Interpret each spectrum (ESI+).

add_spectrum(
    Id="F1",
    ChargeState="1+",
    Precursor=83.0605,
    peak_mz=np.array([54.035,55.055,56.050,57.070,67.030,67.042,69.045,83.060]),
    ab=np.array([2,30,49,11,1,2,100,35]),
    ann=["","","C3H6N+","","","","C3H5N2+","C4H7N2+ precursor"]
)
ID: Likely formula C4H6N2 ([M+H]+, ion C4H7N2+). Elutes at 3 s.

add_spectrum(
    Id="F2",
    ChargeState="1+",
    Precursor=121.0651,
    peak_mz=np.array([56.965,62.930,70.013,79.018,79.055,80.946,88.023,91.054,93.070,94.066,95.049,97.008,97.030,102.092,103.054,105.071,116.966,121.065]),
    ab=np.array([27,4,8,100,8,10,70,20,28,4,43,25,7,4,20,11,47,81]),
    ann=["","","","C5H3O+","C6H7+","","","C7H7+","C7H9+","","C6H7O+","","","","C8H7+","","","C8H9O+ precursor"]
)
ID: Composition C8H9O+; not identified further. Elutes at 14 s.

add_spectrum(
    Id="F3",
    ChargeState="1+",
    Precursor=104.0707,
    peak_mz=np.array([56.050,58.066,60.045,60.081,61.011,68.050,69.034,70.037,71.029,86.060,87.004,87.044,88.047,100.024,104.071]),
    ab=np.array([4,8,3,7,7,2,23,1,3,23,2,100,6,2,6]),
    ann=["","","","C3H10N+","","C4H6N+","C4H5O+","","","C4H8NO+","","C4H7O2+","","","C4H10NO2+ precursor"]
)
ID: gamma-Aminobutyric acid, C4H9NO2, [M+H]+, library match (level 2). SMILES NCCCC(=O)O Could also be 3-aminoisobutanoic acid (CC(CN)C(=O)O). Elutes at 28 s.

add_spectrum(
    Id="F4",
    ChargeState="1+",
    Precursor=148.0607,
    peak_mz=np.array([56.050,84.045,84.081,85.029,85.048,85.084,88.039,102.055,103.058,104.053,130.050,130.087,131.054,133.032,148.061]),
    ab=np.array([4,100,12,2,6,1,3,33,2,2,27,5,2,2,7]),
    ann=["C3H6N+","C4H6NO+","","C4H5O2+","","","","C4H8NO2+","","","C5H8NO3+","","","","C5H10NO4+ precursor"]
)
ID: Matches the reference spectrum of glutamic acid. Formula C5H9NO4, ion [M+H]+, structure NC(CCC(=O)O)C(=O)O. Stereochemistry is not determined. Elutes at 29 s.

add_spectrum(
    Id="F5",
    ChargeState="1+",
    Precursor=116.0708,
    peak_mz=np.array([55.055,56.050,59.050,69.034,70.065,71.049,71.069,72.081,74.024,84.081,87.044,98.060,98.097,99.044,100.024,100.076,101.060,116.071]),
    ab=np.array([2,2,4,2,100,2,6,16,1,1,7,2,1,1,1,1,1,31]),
    ann=["","","C3H7O+","","C4H8N+","","","C4H10N+","","","C4H7O2+","","","","","","","C5H10NO2+ precursor"]
)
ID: Composition C5H10NO2+; not identified further. May be an in-source fragment. Elutes at 30 s.

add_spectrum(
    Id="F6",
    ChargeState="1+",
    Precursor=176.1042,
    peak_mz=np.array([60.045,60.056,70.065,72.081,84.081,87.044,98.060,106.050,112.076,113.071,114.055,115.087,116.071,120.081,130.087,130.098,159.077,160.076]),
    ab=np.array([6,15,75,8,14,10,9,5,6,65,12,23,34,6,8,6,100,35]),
    ann=["","","C4H8N+","","","","","","","C5H9N2O+","C5H8NO2+","C5H11N2O+","C5H10NO2+","","","C5H12N3O+","C6H11N2O3+",""]
)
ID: Tentative: Citrulline (C6H13N3O3, [M+H]+), NC(=O)NCCCC(N)C(=O)O, or a close isomer. Elutes at 32 s.

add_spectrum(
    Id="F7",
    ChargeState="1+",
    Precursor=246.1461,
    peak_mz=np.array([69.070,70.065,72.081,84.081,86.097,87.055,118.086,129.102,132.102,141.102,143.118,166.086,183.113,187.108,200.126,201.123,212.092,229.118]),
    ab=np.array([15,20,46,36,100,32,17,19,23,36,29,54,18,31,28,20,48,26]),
    ann=["C5H9+","C4H8N+","C4H10N+","C5H10N+","C5H12N+","C3H7N2O+","","C6H13N2O+","C6H14NO2+","C7H13N2O+","C7H15N2O+","C9H12NO2+","C9H15N2O2+","C8H15N2O3+","","C9H17N2O3+","","C10H17N2O4+"]
)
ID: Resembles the [M+H]+ spectrum of aspartylleucine (CC(C)CC(NC(=O)C(N)CC(=O)O)C(=O)O, m/z 247.1288); the precursor differs by +HN -O. That gives C10H19N3O4 ([M+H]+). Treat the relationship as a lead only. Elutes at 33 s.

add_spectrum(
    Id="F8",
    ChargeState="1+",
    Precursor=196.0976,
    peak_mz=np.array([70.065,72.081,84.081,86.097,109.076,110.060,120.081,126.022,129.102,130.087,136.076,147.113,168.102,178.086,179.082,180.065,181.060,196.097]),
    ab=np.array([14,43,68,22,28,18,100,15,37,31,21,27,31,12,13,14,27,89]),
    ann=["C4H8N+","C4H10N+","C5H10N+","","","C6H8NO+","C8H10N+","","","C6H12NO2+","C8H10NO+","","C9H14NO2+","C10H12NO2+","","C9H10NO3+","","C10H14NO3+ precursor"]
)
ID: Composition C10H14NO3+; not identified further. Elutes at 33 s.

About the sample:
Sample origin: Mus musculus
Acquired on: Q-Exactive
Study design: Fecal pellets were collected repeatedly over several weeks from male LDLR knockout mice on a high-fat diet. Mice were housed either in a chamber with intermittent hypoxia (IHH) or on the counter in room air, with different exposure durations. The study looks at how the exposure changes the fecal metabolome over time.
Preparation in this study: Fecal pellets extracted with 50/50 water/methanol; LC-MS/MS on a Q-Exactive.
Latitude and longitude as deposited: 32.84 N, 117.26 W
Time: collection 1
Treatment: intermittent hypoxia (IHH)
Extract: 50/50 water/methanol
Material: feces
Setting: In chamber
Dose: 6 weeks
Cage: 6
Medium: high-fat diet
Genotype: LDLR knockout
Dataset: Mouse Fecal Metabolites
Repository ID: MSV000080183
